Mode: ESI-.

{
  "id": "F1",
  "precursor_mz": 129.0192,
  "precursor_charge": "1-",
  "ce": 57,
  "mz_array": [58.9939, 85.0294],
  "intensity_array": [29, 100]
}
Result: Ion C5H5O4-, likely [M-H]- of C5H6O4; structure open. Estimated probability 0.96. RT = 97 s.
Peak assignments: 85.0294 = C4H5O2- (CO2 lost)
Chance of each structure for C5H6O4 [M-H]-: 0.12 Itaconic acid, C=C(CC(=O)O)C(=O)O | 0.88 other

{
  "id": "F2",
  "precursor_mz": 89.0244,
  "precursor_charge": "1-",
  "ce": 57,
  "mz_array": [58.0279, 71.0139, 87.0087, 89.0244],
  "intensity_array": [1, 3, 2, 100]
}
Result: Ion C3H5O3-, likely [M-H]- of C3H6O3; structure open. Estimated probability 0.91. RT = 232 s.
Peak assignments: 89.0244 = C3H5O3- (precursor) | 71.0139 = C3H3O2- (H2O lost)
Chance of each structure for C3H6O3 [M-H]-: 0.34 Dihydroxyacetone, O=C(CO)CO | 0.11 1,1-dihydroxypropan-2-one, CC(=O)C(O)O | 0.08 prop-2-ene-1,1,2-triol, C=C(O)C(O)O | 0.07 Lactic acid, CC(O)C(=O)O | 0.04 Methoxyacetic acid, COCC(=O)O | 0.36 other

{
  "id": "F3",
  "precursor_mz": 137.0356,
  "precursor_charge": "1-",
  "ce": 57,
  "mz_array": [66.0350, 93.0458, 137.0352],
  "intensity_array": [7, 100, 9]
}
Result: Ion formula C6H5N2O2-; adduct and structure open. Estimated probability 1.00. RT = 213 s.
Peak assignments: 137.0352 = C6H5N2O2- (precursor) | 93.0458 = C5H5N2- (CO2 lost) | 66.0350 = C4H4N- (C2HNO2 lost)

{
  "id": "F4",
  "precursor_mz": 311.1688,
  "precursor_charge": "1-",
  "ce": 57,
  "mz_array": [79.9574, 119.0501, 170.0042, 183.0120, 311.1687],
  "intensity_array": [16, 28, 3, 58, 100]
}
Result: Ion formula C17H27O3S-; adduct and structure open. Class: Benzene and substituted derivatives. Estimated probability 1.00. RT = 75 s.
Peak assignments: 311.1687 = C17H27O3S- (precursor) | 183.0120 = C8H7O3S- (C9H20 lost) | 119.0501 = C8H7O- (C9H20O2S lost)

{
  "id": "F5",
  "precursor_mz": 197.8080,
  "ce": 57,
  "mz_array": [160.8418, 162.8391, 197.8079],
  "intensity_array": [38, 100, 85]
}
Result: Unknown. RT = 230 s

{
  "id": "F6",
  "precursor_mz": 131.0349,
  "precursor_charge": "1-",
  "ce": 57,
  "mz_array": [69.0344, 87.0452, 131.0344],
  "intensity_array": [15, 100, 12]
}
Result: Ion C5H7O4-, likely [M-H]- of C5H8O4; structure open. Estimated probability 0.99. RT = 171 s.
Peak assignments: 131.0344 = C5H7O4- (precursor) | 87.0452 = C4H7O2- (CO2 lost) | 69.0344 = C4H5O- (CH2O3 lost)
Chance of each structure for C5H8O4 [M-H]-: 0.36 Glutaric acid, O=C(O)CCCC(=O)O | 0.05 2,3-dihydroxypent-2-enoic acid, CCC(O)=C(O)C(=O)O | 0.04 Methylsuccinic acid, CC(CC(=O)O)C(=O)O | 0.03 Dimethylmalonic acid, CC(C)(C(=O)O)C(=O)O | 0.52 other

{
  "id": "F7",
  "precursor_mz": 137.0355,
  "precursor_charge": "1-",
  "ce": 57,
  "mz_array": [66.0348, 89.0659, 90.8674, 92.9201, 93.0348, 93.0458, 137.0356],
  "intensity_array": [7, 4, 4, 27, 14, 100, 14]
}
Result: Ion C6H5N2O2-, likely [M-H]- of C6H6N2O2; structure open. Estimated probability 0.96. RT = 92 s.
Peak assignments: 137.0356 = C6H5N2O2- (precursor) | 93.0458 = C5H5N2- (CO2 lost) | 66.0348 = C4H4N- (C2HNO2 lost)
Chance of each structure for C6H6N2O2 [M-H]-: 0.17 Urocanic acid, O=C(O)C=Cc1cnc[nH]1 | 0.04 1H-1,3-diazepine-7-carboxylic acid, O=C(O)C1=CC=CN=CN1 | 0.03 2-aminonicotinic acid, Nc1ncccc1C(=O)O | 0.76 other

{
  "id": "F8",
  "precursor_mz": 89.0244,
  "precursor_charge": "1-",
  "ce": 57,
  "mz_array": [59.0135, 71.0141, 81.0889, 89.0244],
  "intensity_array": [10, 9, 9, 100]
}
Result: Ion C3H5O3-, likely [M-H]- of C3H6O3; structure open. Estimated probability 0.91. RT = 122 s.
Peak assignments: 89.0244 = C3H5O3- (precursor) | 71.0141 = C3H3O2- (H2O lost) | 59.0135 = C2H3O2- (CH2O lost)
Chance of each structure for C3H6O3 [M-H]-: 0.34 Glyceraldehyde, O=CC(O)CO | 0.13 3-(hydroxymethyl)oxiran-2-ol, OCC1OC1O | 0.12 2-(hydroxymethyl)oxiran-2-ol, OCC1(O)CO1 | 0.06 Dihydroxyacetone, O=C(CO)CO | 0.35 other

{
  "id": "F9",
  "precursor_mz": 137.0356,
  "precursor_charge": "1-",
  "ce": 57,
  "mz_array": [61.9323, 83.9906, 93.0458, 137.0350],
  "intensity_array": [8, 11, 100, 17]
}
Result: Ion C6H5N2O2-, likely [M-H]- of C6H6N2O2; structure open. Estimated probability 0.98. RT = 204 s.
Peak assignments: 137.0350 = C6H5N2O2- (precursor) | 93.0458 = C5H5N2- (CO2 lost)
Chance of each structure for C6H6N2O2 [M-H]-: 0.27 Urocanic acid, O=C(O)C=Cc1cnc[nH]1 | 0.05 6-aminonicotinic acid, Nc1ccc(C(=O)O)cn1 | 0.04 2-aminonicotinic acid, Nc1ncccc1C(=O)O | 0.64 other

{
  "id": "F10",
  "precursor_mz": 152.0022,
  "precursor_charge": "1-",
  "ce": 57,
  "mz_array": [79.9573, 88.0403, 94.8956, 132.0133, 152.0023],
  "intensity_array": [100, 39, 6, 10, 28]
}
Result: Ion C3H6NO4S-, likely [M-H]- of C3H7NO4S; structure open. Estimated probability 0.99. RT = 187 s.
Peak assignments: 152.0023 = C3H6NO4S- (precursor) | 88.0403 = C3H6NO2- (O2S lost)
Chance of each structure for C3H7NO4S [M-H]-: 0.32 2-amino-1-oxopropane-1-sulfonic acid, CC(N)C(=O)S(=O)(=O)O | 0.13 dimethylamino(oxo)methanesulfonic acid, CN(C)C(=O)S(=O)(=O)O | 0.07 2-(methylamino)-2-oxoethanesulfonic acid, CNC(=O)CS(=O)(=O)O | 0.48 other

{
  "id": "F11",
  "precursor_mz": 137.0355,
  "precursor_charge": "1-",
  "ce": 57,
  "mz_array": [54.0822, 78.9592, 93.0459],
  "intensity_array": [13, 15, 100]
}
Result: Ion formula C6H5N2O2-; adduct and structure open. Estimated probability 1.00. RT = 217 s.
Peak assignments: 93.0459 = C5H5N2- (CO2 lost)

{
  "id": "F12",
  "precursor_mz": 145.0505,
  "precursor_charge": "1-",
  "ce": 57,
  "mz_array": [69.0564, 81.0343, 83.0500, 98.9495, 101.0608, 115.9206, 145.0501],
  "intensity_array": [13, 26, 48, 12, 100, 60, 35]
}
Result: Ion formula C6H9O4-; adduct and structure open. Class: Fatty Acyls. Estimated probability 1.00. RT = 120 s.
Peak assignments: 145.0501 = C6H9O4- (precursor) | 101.0608 = C5H9O2- (CO2 lost) | 83.0500 = C5H7O- (CH2O3 lost) | 81.0343 = C5H5O- (CH2O2 + H2O lost)

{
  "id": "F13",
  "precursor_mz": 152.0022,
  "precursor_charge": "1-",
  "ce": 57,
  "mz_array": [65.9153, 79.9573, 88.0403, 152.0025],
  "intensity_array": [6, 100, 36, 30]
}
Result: Ion C3H6NO4S-, likely [M-H]- of C3H7NO4S; structure open. Estimated probability 0.92. RT = 183 s.
Peak assignments: 152.0025 = C3H6NO4S- (precursor) | 88.0403 = C3H6NO2- (O2S lost)

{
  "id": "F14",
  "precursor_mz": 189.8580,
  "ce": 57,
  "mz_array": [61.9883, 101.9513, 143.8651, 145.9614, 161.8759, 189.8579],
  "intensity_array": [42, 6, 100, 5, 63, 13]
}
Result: No annotation. RT = 231 s

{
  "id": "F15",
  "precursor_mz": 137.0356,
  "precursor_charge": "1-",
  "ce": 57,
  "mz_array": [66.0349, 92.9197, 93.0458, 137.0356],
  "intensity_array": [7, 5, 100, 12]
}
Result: Ion C6H5N2O2-, likely [M-H]- of C6H6N2O2; structure open. Estimated probability 0.98. RT = 101 s.
Peak assignments: 137.0356 = C6H5N2O2- (precursor) | 93.0458 = C5H5N2- (CO2 lost) | 66.0349 = C4H4N- (C2HNO2 lost)
Chance of each structure for C6H6N2O2 [M-H]-: 0.22 Urocanic acid, O=C(O)C=Cc1cnc[nH]1 | 0.06 2-aminonicotinic acid, Nc1ncccc1C(=O)O | 0.05 2-(2H-pyrimidin-5-ylidene)acetic acid, O=C(O)C=C1C=NCN=C1 | 0.04 1H-1,4-diazepine-2-carboxylic acid, O=C(O)C1=CN=CC=CN1 | 0.63 other

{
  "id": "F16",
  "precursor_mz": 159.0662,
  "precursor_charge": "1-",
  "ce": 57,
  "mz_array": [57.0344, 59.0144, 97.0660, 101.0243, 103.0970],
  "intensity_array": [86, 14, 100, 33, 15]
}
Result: Ion formula C7H11O4-; adduct and structure open. Estimated probability 1.00. RT = 92 s.
Peak assignments: 101.0243 = C4H5O3- (C3H6O lost) | 97.0660 = C6H9O- (CH2O3 lost) | 59.0144 = C2H3O2- (C5H8O2 lost) | 57.0344 = C3H5O- (C4H6O3 lost)

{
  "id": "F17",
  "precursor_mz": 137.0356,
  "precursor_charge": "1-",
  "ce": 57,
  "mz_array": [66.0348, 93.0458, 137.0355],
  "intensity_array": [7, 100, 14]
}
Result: Ion C6H5N2O2-, likely [M-H]- of C6H6N2O2; structure open. Estimated probability 0.98. RT = 105 s.
Peak assignments: 137.0355 = C6H5N2O2- (precursor) | 93.0458 = C5H5N2- (CO2 lost) | 66.0348 = C4H4N- (C2HNO2 lost)
Chance of each structure for C6H6N2O2 [M-H]-: 0.22 Urocanic acid, O=C(O)C=Cc1cnc[nH]1 | 0.06 2-aminonicotinic acid, Nc1ncccc1C(=O)O | 0.05 2-(2H-pyrimidin-5-ylidene)acetic acid, O=C(O)C=C1C=NCN=C1 | 0.04 1H-1,4-diazepine-2-carboxylic acid, O=C(O)C1=CN=CC=CN1 | 0.63 other

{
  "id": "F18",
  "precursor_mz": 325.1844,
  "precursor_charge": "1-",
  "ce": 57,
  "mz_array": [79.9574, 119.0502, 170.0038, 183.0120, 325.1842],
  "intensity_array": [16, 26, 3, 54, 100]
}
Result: Ion formula C18H29O3S-; adduct and structure open. Class: Benzene and substituted derivatives. Estimated probability 1.00. RT = 74 s.
Peak assignments: 325.1842 = C18H29O3S- (precursor) | 183.0120 = C8H7O3S- (C10H22 lost) | 119.0502 = C8H7O-

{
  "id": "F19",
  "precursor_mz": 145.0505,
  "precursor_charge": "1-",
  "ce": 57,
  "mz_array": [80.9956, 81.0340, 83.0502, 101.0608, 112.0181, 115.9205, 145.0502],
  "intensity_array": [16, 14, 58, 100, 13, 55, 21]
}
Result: Ion formula C6H9O4-; adduct and structure open. Class: Fatty Acyls. Estimated probability 1.00. RT = 129 s.
Peak assignments: 145.0502 = C6H9O4- (precursor) | 101.0608 = C5H9O2- (CO2 lost) | 83.0502 = C5H7O- (CH2O3 lost) | 81.0340 = C5H5O- (CH2O2 + H2O lost)

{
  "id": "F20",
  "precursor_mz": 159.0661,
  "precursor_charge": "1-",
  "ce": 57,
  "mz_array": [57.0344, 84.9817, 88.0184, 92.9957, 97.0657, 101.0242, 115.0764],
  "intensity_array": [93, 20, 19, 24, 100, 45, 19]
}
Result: Ion formula C7H11O4-; adduct and structure open. Estimated probability 1.00. RT = 97 s.
Peak assignments: 115.0764 = C6H11O2- (CO2 lost) | 101.0242 = C4H5O3- (C3H6O lost) | 97.0657 = C6H9O- (CH2O3 lost) | 57.0344 = C3H5O- (C4H6O3 lost)

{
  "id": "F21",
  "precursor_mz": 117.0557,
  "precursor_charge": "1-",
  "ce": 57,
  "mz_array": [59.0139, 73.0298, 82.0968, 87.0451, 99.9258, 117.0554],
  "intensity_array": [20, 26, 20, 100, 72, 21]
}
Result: Ion C5H9O3-, likely [M-H]- of C5H10O3; structure open. Class: Organooxygen compounds. Estimated probability 0.97. RT = 83 s.
Peak assignments: 117.0554 = C5H9O3- (precursor) | 87.0451 = C4H7O2- (CH2O lost) | 73.0298 = C3H5O2- (C2H4O lost) | 59.0139 = C2H3O2- (C3H6O lost)
Chance of each structure for C5H10O3 [M-H]-: 0.05 3-hydroxy-2,2-dimethylpropanoic acid, CC(C)(CO)C(=O)O | 0.05 2-(hydroxymethyl)butanoic acid, CCC(CO)C(=O)O | 0.03 3,4-dihydroxy-3-methylbutan-2-one, CC(=O)C(C)(O)CO (in silico) | 0.87 other

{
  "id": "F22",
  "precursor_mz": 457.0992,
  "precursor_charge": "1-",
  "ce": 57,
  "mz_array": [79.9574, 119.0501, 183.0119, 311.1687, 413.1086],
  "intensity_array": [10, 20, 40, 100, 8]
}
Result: No annotation. RT = 77 s

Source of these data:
Instrument: Thermo Q Exactive HF hybrid Orbitrap
Run type: blank
Data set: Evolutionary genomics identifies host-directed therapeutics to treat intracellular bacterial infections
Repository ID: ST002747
